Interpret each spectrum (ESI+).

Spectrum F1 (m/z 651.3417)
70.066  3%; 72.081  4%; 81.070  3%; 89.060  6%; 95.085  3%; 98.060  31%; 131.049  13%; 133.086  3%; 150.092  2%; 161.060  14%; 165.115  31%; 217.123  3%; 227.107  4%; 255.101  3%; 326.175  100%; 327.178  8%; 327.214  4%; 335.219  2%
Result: Composition C40H47N2O6+; not identified further. Class: Benzodioxoles. Retention 355 s.
Peak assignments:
72.081 C4H10N+
98.060 C5H8NO+
131.049 C9H7O+
161.060 C10H9O2+
165.115 C10H15NO+•
227.107 C15H15O2+
326.175 C20H24NO3+

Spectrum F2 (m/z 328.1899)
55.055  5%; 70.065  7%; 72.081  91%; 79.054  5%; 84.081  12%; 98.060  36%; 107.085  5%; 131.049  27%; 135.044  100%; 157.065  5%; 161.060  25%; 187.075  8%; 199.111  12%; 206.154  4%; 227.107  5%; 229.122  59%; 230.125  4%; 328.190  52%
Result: Composition C20H26NO3+; not identified further. Class: Benzodioxoles. Retention 362 s.
Peak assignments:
55.055 C4H7+
70.065 C4H8N+
72.081 C4H10N+
79.054 C6H7+
84.081 C5H10N+
98.060 C5H8NO+
107.085 C8H11+
131.049 C9H7O+ loss of C11H19NO2
135.044 C8H7O2+ loss of C12H19NO
157.065 C11H9O+ loss of C9H17NO2
161.060 C10H9O2+ loss of C10H17NO
187.075 C12H11O2+ loss of C8H15NO
199.111 C14H15O+ loss of C6H11NO2
206.154 C13H20NO+ loss of C7H6O2
227.107 C15H15O2+ loss of C5H11NO
229.122 C15H17O2+ loss of C5H9NO
328.190 C20H26NO3+ (precursor)

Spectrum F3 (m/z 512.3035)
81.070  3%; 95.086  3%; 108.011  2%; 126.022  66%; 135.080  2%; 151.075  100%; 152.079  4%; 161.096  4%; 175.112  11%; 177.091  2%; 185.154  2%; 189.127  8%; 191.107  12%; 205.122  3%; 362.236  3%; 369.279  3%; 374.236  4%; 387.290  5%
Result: Ion C27H46NO6S+, likely [M+H]+ of C27H45NO6S; structure open. Retention 335 s.
Structure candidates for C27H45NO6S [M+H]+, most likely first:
0.17 Cc1c(O)cc2c(c1C)OC(C)(CCCC(C)CCCC(C)CCC(=O)NCCS(=O)(=O)O)CC2 (in silico)
0.83 other
Peak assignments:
126.022 C2H8NO3S+
151.075 C9H11O2+
175.112 C12H15O+
189.127 C13H17O+
191.107 C12H15O2+
374.236 C19H36NO4S+ loss of C8H10O2
387.290 C25H39O3+ loss of C2H7NO3S

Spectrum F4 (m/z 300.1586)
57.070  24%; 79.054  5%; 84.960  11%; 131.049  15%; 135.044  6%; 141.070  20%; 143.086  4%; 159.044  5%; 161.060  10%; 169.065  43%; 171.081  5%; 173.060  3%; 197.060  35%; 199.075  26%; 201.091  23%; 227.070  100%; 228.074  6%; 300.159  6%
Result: Composition C18H22NO3+; not identified further. Class: Benzodioxoles. Retention 338 s.
Peak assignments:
57.070 C4H9+
79.054 C6H7+
131.049 C9H7O+ loss of C9H15NO2
135.044 C8H7O2+ loss of C10H15NO
141.070 C11H9+ loss of C7H13NO3
159.044 C10H7O2+ loss of C8H15NO
161.060 C10H9O2+ loss of C8H13NO
169.065 C12H9O+ loss of C6H13NO2
171.081 C12H11O+ loss of C6H11NO2
197.060 C13H9O2+ loss of C5H13NO
199.075 C13H11O2+ loss of C5H11NO
201.091 C13H13O2+ loss of C5H9NO
227.070 C14H11O3+ loss of C4H11N
300.159 C18H22NO3+ (precursor)

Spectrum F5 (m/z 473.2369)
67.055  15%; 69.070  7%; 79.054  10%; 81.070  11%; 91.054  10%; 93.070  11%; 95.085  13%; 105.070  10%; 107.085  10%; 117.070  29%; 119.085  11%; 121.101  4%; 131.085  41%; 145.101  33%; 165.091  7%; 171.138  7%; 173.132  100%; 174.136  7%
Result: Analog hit: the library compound | CC(=CCC(COC1OC(CO)C(O)C(O)C1O)C(C)C(=O)O)CC1CC(C)C(=O)O1 | [M+H]+ | delta +26.0157 | +C2H2. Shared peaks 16, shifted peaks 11. Formula C23H36O10, [M+H]+. The link is tentative. Retention 325 s.
Peak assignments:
67.055 C5H7+
69.070 C5H9+
79.054 C6H7+
81.070 C6H9+
91.054 C7H7+
93.070 C7H9+
95.085 C7H11+
105.070 C8H9+
107.085 C8H11+
117.070 C9H9+
119.085 C9H11+
121.101 C9H13+
131.085 C10H11+
145.101 C11H13+
173.132 C13H17+

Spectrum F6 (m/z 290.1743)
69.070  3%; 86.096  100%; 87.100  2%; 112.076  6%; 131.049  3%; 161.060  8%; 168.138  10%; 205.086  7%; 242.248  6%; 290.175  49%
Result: Putatively Tetrahydropiperine (C17H23NO3, [M+H]+): O=C(CCCCc1ccc2c(c1)OCO2)N1CCCCC1. Compound class: Benzodioxoles. Retention 322 s.
Peak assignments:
69.070 C5H9+
86.096 C5H12N+ (*N1CCCCC1)
112.076 C6H10NO+ (*C(=O)N1CCCCC1)
131.049 C9H7O+ loss of C8H17NO2
161.060 C10H9O2+ loss of C7H15NO
168.138 C10H18NO+ (*CCCCC(=O)N1CCCCC1)
205.086 C12H13O3+ (*C(=O)CCCCc1ccc2c(c1)OCO2)
290.175 C17H24NO3+ (precursor)

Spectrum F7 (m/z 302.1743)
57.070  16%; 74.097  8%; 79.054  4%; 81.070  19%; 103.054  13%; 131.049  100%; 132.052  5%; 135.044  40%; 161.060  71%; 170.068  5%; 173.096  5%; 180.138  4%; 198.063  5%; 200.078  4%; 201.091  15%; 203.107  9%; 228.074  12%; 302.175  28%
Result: Composition C18H24NO3+; not identified further. Class: Benzodioxoles. May be an in-source fragment. Retention 336 s.
Peak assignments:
57.070 C4H9+
74.097 C4H12N+
79.054 C6H7+
81.070 C6H9+
103.054 C8H7+ loss of C10H17NO3
131.049 C9H7O+ loss of C9H17NO2
135.044 C8H7O2+ loss of C10H17NO
161.060 C10H9O2+ loss of C8H15NO
173.096 C12H13O+ loss of C6H11NO2
201.091 C13H13O2+ loss of C5H11NO
203.107 C13H15O2+ loss of C5H9NO
302.175 C18H24NO3+ (precursor)

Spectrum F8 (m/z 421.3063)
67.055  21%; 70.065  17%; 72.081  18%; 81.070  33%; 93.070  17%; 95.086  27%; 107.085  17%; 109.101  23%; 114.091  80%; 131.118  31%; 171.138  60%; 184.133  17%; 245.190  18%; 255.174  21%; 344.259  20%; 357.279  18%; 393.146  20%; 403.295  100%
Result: Ion C24H41N2O4+, likely [M+H]+ of C24H40N2O4; structure open. Retention 323 s.
Peak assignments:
67.055 C5H7+
70.065 C4H8N+
72.081 C4H10N+
81.070 C6H9+
93.070 C7H9+
95.086 C7H11+
107.085 C8H11+
109.101 C8H13+
114.091 C6H12NO+
131.118 C6H15N2O+
171.138 C10H19O2+
184.133 C10H18NO2+
245.190 C17H25O+ loss of C7H16N2O3
344.259 C22H34NO2+ loss of C2H7NO2
403.295 C24H39N2O3+ loss of H2O

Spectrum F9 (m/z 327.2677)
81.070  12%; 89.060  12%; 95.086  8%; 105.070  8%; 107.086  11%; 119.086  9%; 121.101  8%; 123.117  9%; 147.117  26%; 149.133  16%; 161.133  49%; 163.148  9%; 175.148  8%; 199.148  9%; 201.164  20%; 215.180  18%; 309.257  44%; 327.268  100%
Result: Composition C23H35O+; not identified further. Class: Steroids and steroid derivatives. Retention 315 s.
Structure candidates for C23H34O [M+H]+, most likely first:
0.07 C=C1C=CCC23CCC4C(CCC5CC(O)CCC54C)C2CCC13
0.06 C#CC(C)C1CCC2C3CC=C4CC(O)CCC4(C)C3CCC12C
0.03 CC1CC(O)CC2CCC3=C4CCC5CCCCC5C4=CCC3C12
0.84 other
Peak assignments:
81.070 C6H9+
95.086 C7H11+
105.070 C8H9+
107.086 C8H11+
119.086 C9H11+
121.101 C9H13+
123.117 C9H15+
147.117 C11H15+ loss of C12H20O
149.133 C11H17+ loss of C12H18O
161.133 C12H17+ loss of C11H18O
163.148 C12H19+ loss of C11H16O
175.148 C13H19+ loss of C10H16O
199.148 C15H19+ loss of C8H16O
201.164 C15H21+ loss of C8H14O
215.180 C16H23+ loss of C7H12O
309.257 C23H33+ loss of H2O
327.268 C23H35O+ (precursor)

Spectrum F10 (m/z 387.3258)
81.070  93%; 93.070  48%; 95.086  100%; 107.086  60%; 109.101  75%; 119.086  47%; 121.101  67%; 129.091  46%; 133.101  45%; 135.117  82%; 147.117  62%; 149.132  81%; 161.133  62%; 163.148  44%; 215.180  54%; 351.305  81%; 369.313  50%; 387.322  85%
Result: Level 3: related to the [M+H-H2O]+ ion of 24(S)-hydroxycholesterol, CC(C)C(O)CCC(C)C1CCC2C3CC=C4CC(O)CCC4(C)C3CCC12C, with +O -CH2 (+1.9793 Da). 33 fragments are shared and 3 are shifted. That gives C26H43O2+. The formula is firmer than the structure. Retention 334 s.
Peak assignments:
81.070 C6H9+
93.070 C7H9+
95.086 C7H11+
107.086 C8H11+
109.101 C8H13+
119.086 C9H11+
121.101 C9H13+
129.091 C7H13O2+
133.101 C10H13+
135.117 C10H15+
147.117 C11H15+
149.132 C11H17+
161.133 C12H17+
163.148 C12H19+
215.180 C16H23+ loss of C10H20O2
387.322 C26H43O2+ (precursor)

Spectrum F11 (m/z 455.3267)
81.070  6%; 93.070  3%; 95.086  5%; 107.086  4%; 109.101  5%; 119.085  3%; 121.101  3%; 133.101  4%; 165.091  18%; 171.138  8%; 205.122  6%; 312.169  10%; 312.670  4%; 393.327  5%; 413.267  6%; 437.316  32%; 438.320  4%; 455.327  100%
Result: Composition C28H43N2O3+; not identified further. Retention 316 s.
Peak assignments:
81.070 C6H9+
93.070 C7H9+
95.086 C7H11+
107.086 C8H11+
109.101 C8H13+
119.085 C9H11+
121.101 C9H13+
133.101 C10H13+
165.091 C10H13O2+
171.138 C10H19O2+
205.122 C13H17O2+
393.327 C27H41N2+ loss of CH2O3
437.316 C28H41N2O2+ loss of H2O
455.327 C28H43N2O3+ (precursor)

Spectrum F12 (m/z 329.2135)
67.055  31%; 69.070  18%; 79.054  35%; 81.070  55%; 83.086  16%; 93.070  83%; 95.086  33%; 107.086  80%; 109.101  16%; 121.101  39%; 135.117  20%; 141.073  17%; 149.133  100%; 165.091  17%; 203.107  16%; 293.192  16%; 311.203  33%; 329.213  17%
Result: Precursor ion composition C18H30FO4+; no structure assigned. Retention 328 s.
Peak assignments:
67.055 C5H7+
69.070 C5H9+
81.070 C6H9+
83.086 C6H11+
93.070 C7H9+
95.086 C7H11+
107.086 C8H11+
109.101 C8H13+
121.101 C9H13+
135.117 C10H15+ loss of C8H15FO4
149.133 C11H17+ loss of C7H13FO4
165.091 C10H13O2+ loss of C8H17FO2
203.107 C10H16FO3+ loss of C8H14O
293.192 C18H26FO2+ loss of 2 H2O
311.203 C18H28FO3+ loss of H2O
329.213 C18H30FO4+ (precursor)

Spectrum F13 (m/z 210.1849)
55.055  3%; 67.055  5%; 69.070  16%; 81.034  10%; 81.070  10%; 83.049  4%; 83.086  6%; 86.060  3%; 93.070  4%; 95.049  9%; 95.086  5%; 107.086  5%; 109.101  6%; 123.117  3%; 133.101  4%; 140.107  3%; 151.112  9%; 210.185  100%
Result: Tentative composition C13H24NO+. Retention 342 s.
Peak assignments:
55.055 C4H7+ loss of C9H17NO
67.055 C5H7+ loss of C8H17NO
69.070 C5H9+ loss of C8H15NO
81.034 C5H5O+ loss of C8H19N
81.070 C6H9+ loss of C7H15NO
83.049 C5H7O+ loss of C8H17N
83.086 C6H11+ loss of C7H13NO
86.060 C4H8NO+ loss of C9H16
93.070 C7H9+ loss of C6H15NO
95.049 C6H7O+ loss of C7H17N
95.086 C7H11+ loss of C6H13NO
107.086 C8H11+ loss of C5H13NO
109.101 C8H13+ loss of C5H11NO
123.117 C9H15+ loss of C4H9NO
133.101 C10H13+ loss of C3H11NO
140.107 C8H14NO+ loss of C5H10
151.112 C10H15O+ loss of C3H9N
210.185 C13H24NO+ (precursor)

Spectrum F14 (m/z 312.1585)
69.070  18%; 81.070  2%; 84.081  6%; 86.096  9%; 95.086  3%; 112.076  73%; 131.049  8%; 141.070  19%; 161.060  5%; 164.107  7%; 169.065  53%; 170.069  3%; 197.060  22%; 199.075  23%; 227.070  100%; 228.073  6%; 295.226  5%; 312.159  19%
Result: Composition C19H22NO3+; not identified further. Class: Benzodioxoles. Retention 353 s.
Peak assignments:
69.070 C5H9+
84.081 C5H10N+
86.096 C5H12N+
112.076 C6H10NO+
131.049 C9H7O+ loss of C10H15NO2
141.070 C11H9+ loss of C8H13NO3
161.060 C10H9O2+ loss of C9H13NO
164.107 C10H14NO+ loss of C9H8O2
169.065 C12H9O+ loss of C7H13NO2
197.060 C13H9O2+ loss of C6H13NO
199.075 C13H11O2+ loss of C6H11NO
227.070 C14H11O3+ loss of C5H11N
312.159 C19H22NO3+ (precursor)

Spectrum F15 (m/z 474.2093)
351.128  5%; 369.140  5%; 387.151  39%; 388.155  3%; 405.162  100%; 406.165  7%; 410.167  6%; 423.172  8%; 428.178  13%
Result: Unassigned. Retention 335 s.

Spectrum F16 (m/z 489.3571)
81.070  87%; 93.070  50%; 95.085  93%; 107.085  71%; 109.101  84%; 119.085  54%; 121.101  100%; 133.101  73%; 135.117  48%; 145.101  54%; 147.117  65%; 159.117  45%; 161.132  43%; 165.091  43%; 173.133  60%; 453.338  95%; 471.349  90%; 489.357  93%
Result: Composition C30H49O5+; not identified further. Retention 328 s.
Peak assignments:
81.070 C6H9+
93.070 C7H9+
95.085 C7H11+
107.085 C8H11+
109.101 C8H13+
119.085 C9H11+
121.101 C9H13+
133.101 C10H13+
135.117 C10H15+
145.101 C11H13+
147.117 C11H15+
159.117 C12H15+
161.132 C12H17+
165.091 C10H13O2+
173.133 C13H17+
453.338 C30H45O3+ loss of 2 H2O
471.349 C30H47O4+ loss of H2O
489.357 C30H49O5+ (precursor)

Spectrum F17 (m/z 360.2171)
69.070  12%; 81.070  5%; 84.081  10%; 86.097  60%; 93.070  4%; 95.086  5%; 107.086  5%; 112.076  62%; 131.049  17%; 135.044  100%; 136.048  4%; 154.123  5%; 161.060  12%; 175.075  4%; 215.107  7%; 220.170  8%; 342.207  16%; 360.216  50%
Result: Composition C21H30NO4+; not identified further. Class: Benzodioxoles. Retention 345 s.
Peak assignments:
69.070 C5H9+
81.070 C6H9+
84.081 C5H10N+
86.097 C5H12N+
95.086 C7H11+
107.086 C8H11+
112.076 C6H10NO+
131.049 C9H7O+
135.044 C8H7O2+
154.123 C9H16NO+
161.060 C10H9O2+ loss of C11H21NO2
175.075 C11H11O2+ loss of C10H19NO2
215.107 C14H15O2+ loss of C7H15NO2
220.170 C14H22NO+ loss of C7H8O3
342.207 C21H28NO3+ loss of H2O
360.216 C21H30NO4+ (precursor)

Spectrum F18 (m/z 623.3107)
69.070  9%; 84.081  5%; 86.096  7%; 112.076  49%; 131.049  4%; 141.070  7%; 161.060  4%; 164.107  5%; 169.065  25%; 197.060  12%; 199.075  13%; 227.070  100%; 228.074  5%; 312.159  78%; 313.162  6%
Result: Composition C38H43N2O6+; not identified further. Class: Benzodioxoles. Retention 349 s.
Peak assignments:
69.070 C5H9+
84.081 C5H10N+
86.096 C5H12N+
112.076 C6H10NO+
131.049 C9H7O+
141.070 C11H9+
161.060 C10H9O2+
164.107 C10H14NO+
169.065 C12H9O+
197.060 C13H9O2+
199.075 C13H11O2+
227.070 C14H11O3+
312.159 C19H22NO3+

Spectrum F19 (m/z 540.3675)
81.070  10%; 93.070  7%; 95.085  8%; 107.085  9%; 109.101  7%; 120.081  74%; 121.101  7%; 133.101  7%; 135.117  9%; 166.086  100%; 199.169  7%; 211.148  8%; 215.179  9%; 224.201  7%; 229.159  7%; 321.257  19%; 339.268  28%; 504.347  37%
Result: C33H49NO5, seen as [M+H]+. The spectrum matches Phe-DCA, CC(CCC(=O)NC(Cc1ccccc1)C(=O)O)C1CCC2C3CCC4CC(O)CCC4(C)C3CC(O)C12C (MSI level 2). Could also be Phe-HDCA (CC(CCC(=O)NC(Cc1ccccc1)C(=O)O)C1CCC2C3CC(O)C4CC(O)CCC4(C)C3CCC12C). Retention 362 s.
Peak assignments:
81.070 C6H9+
93.070 C7H9+
95.085 C7H11+
107.085 C8H11+
109.101 C8H13+
120.081 C8H10N+
121.101 C9H13+
133.101 C10H13+
135.117 C10H15+
166.086 C9H12NO2+
211.148 C16H19+
215.179 C16H23+
229.159 C16H21O+
321.257 C24H33+
339.268 C24H35O+
504.347 C33H46NO3+ loss of 2 H2O

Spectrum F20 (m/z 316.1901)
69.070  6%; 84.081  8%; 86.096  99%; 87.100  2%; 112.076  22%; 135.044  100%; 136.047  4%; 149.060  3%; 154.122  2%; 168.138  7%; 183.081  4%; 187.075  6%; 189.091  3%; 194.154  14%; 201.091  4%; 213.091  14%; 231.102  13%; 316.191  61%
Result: Level 3: C19H25NO3 | [M+H]+ | piperettine or isomer | O=C(CCCCC=Cc1ccc2c(c1)OCO2)N1CCCCC1. Class: Organoheterocyclic compounds / Benzodioxoles. Retention 355 s.
Peak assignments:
84.081 C5H10N+
86.096 C5H12N+
112.076 C6H10NO+
135.044 C8H7O2+ loss of C11H19NO
187.075 C12H11O2+ loss of C7H15NO
189.091 C12H13O2+ loss of C7H13NO
194.154 C12H20NO+ loss of C7H6O2
213.091 C14H13O2+ loss of C5H13NO
231.102 C14H15O3+ loss of C5H11N
316.191 C19H26NO3+ (precursor)

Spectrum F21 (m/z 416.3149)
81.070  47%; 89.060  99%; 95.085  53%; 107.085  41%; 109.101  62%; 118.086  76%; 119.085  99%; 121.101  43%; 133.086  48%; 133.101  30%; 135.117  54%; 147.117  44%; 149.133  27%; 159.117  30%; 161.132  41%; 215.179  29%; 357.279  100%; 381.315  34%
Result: Composition C26H42NO3+; not identified further. Retention 325 s.
Peak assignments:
81.070 C6H9+
95.085 C7H11+
107.085 C8H11+
109.101 C8H13+
118.086 C5H12NO2+
119.085 C9H11+
121.101 C9H13+
133.101 C10H13+
135.117 C10H15+
147.117 C11H15+
149.133 C11H17+
159.117 C12H15+
161.132 C12H17+
215.179 C16H23+
357.279 C24H37O2+ loss of C2H5NO

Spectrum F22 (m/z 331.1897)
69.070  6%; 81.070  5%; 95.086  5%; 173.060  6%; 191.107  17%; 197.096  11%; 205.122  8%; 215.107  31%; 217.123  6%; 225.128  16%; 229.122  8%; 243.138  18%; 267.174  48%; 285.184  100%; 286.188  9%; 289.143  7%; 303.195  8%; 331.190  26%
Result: carnosol, C20H26O4, [M+H]+, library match (level 2). SMILES C1C2OC(=O)C3(CCCC(C)(C)C13)c1c2cc(C(C)C)c(O)c1O Isomers are not excluded. Class: Lipids and lipid-like molecules / Prenol lipids. Retention 351 s.
Peak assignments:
173.060 C11H9O2+ loss of C9H18O2
191.107 C12H15O2+ loss of C8H12O2
197.096 C14H13O+ loss of C6H14O3
205.122 C13H17O2+ loss of C7H10O2
215.107 C14H15O2+ loss of C6H12O2
217.123 C14H17O2+ loss of C6H10O2
225.128 C16H17O+ loss of C4H10O3
229.122 C15H17O2+ loss of C5H10O2
243.138 C16H19O2+ loss of C4H8O2
267.174 C19H23O+ loss of CH2O2 + H2O
285.184 C19H25O2+ loss of CH2O2
289.143 C17H21O4+ loss of C3H6
303.195 C19H27O3+ loss of CO
331.190 C20H27O4+ (precursor)

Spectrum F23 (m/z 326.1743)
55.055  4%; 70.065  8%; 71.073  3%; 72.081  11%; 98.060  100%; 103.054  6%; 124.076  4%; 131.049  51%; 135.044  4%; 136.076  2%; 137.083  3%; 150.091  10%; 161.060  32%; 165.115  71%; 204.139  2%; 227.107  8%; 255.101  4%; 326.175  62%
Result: Composition C20H24NO3+; not identified further. Class: Benzodioxoles. Retention 355 s.
Peak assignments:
70.065 C4H8N+
72.081 C4H10N+
98.060 C5H8NO+
103.054 C8H7+
124.076 C7H10NO+
131.049 C9H7O+ loss of C11H17NO2
150.091 C9H12NO+ loss of C11H12O2
161.060 C10H9O2+ loss of C10H15NO
165.115 C10H15NO+•
227.107 C15H15O2+ loss of C5H9NO
255.101 C16H15O3+ loss of C4H9N
326.175 C20H24NO3+ (precursor)

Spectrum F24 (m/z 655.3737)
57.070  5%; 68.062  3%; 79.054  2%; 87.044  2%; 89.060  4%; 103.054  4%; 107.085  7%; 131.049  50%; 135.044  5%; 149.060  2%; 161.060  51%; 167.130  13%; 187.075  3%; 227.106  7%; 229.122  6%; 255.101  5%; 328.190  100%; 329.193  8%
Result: Composition C40H51N2O6+; not identified further. Class: Benzodioxoles. Retention 366 s.
Peak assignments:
57.070 C4H9+
107.085 C8H11+
131.049 C9H7O+
135.044 C8H7O2+
161.060 C10H9O2+
227.106 C15H15O2+
229.122 C15H17O2+
255.101 C16H15O3+
328.190 C20H26NO3+

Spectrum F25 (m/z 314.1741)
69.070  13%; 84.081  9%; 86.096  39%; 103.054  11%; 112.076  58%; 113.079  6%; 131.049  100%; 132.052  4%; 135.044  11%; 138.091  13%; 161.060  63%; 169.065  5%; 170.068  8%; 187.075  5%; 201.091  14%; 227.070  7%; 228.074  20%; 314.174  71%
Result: Composition C19H24NO3+; not identified further. Class: Benzodioxoles. Retention 345 s.
Peak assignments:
69.070 C5H9+
84.081 C5H10N+
86.096 C5H12N+
103.054 C8H7+
112.076 C6H10NO+
131.049 C9H7O+ loss of C10H17NO2
135.044 C8H7O2+ loss of C11H17NO
138.091 C8H12NO+ loss of C11H12O2
161.060 C10H9O2+ loss of C9H15NO
169.065 C12H9O+ loss of C7H15NO2
187.075 C12H11O2+ loss of C7H13NO
201.091 C13H13O2+ loss of C6H11NO
227.070 C14H11O3+ loss of C5H13N
314.174 C19H24NO3+ (precursor)

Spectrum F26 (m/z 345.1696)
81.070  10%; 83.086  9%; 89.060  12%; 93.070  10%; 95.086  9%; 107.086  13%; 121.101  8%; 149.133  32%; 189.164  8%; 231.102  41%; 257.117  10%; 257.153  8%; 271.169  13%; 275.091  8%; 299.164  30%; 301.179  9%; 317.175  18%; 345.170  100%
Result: Precursor ion composition C20H25O5+; no structure assigned. Retention 341 s.
Peak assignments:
81.070 C6H9+
83.086 C6H11+
93.070 C7H9+
95.086 C7H11+
107.086 C8H11+
121.101 C9H13+
149.133 C11H17+ loss of C9H8O5
189.164 C14H21+ loss of C6H4O5
231.102 C14H15O3+ loss of C6H10O2
257.117 C16H17O3+ loss of C4H8O2
257.153 C17H21O2+ loss of C3H4O3
271.169 C18H23O2+ loss of C2H2O3
275.091 C15H15O5+ loss of C5H10
299.164 C19H23O3+ loss of CH2O2
301.179 C19H25O3+ loss of CO2
317.175 C19H25O4+ loss of CO
345.170 C20H25O5+ (precursor)

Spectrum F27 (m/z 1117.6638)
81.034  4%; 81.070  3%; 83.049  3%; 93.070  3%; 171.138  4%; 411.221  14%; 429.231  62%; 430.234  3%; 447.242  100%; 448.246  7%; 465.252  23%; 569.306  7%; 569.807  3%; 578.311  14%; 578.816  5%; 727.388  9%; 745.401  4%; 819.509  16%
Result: Not annotated. Retention 326 s.

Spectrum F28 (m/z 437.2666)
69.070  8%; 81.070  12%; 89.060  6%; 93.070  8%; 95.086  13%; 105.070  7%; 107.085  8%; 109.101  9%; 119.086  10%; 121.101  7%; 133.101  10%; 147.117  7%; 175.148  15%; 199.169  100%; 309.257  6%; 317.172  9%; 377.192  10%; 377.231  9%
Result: Ion C26H38NaO4+, likely [M+Na]+ of C26H38O4; structure open. This ion alone may not settle the call. Retention 354 s.
Peak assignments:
69.070 C5H9+
81.070 C6H9+
93.070 C7H9+
95.086 C7H11+
105.070 C8H9+
107.085 C8H11+
109.101 C8H13+
119.086 C9H11+
121.101 C9H13+
133.101 C10H13+
147.117 C11H15+
175.148 C13H19+
199.169 C12H23O2+
317.172 C17H26NaO4+ loss of C9H12

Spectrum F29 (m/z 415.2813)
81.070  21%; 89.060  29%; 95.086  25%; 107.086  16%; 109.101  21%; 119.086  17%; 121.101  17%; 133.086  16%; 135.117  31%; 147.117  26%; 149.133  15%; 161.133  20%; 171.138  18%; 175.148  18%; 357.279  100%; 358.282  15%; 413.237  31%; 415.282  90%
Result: ChenoDeoxyCholic acid, CC(CCC(=O)O)C1CCC2C3C(O)CC4CC(O)CCC4(C)C3CCC12C or a close isomer (C24H40O4, [M+Na]+). Class: Steroids and steroid derivatives. Retention 322 s.
Structure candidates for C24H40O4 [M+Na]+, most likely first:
0.30 Deoxycholic acid, CC(CCC(=O)O)C1CCC2C3CCC4CC(O)CCC4(C)C3CC(O)C12C
0.06 ChenoDeoxyCholic acid, CC(CCC(=O)O)C1CCC2C3C(O)CC4CC(O)CCC4(C)C3CCC12C
0.05 CC(CCC(=O)O)C1CCC2C3CCC4CC(O)CCC4(C)C3C(O)CC12C
0.03 Hyodeoxycholic acid, CC(CCC(=O)O)C1CCC2C3CC(O)C4CC(O)CCC4(C)C3CCC12C
0.56 other
Peak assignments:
81.070 C6H9+
95.086 C7H11+
107.086 C8H11+
109.101 C8H13+
119.086 C9H11+
121.101 C9H13+
135.117 C10H15+
147.117 C11H15+
149.133 C11H17+
161.133 C12H17+
171.138 C10H19O2+
175.148 C13H19+
357.279 C24H37O2+ loss of H3NaO2
415.282 C24H40NaO4+ (precursor)

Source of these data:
Species: Homo sapiens
Instrument: Q Exactive
Study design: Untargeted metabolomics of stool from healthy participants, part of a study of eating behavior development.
Method: C18 RP-UHPLC, Q Exactive, positive mode
Material: stool
Extract: ethanol-water (9:1)
Clinical group: healthy
Study: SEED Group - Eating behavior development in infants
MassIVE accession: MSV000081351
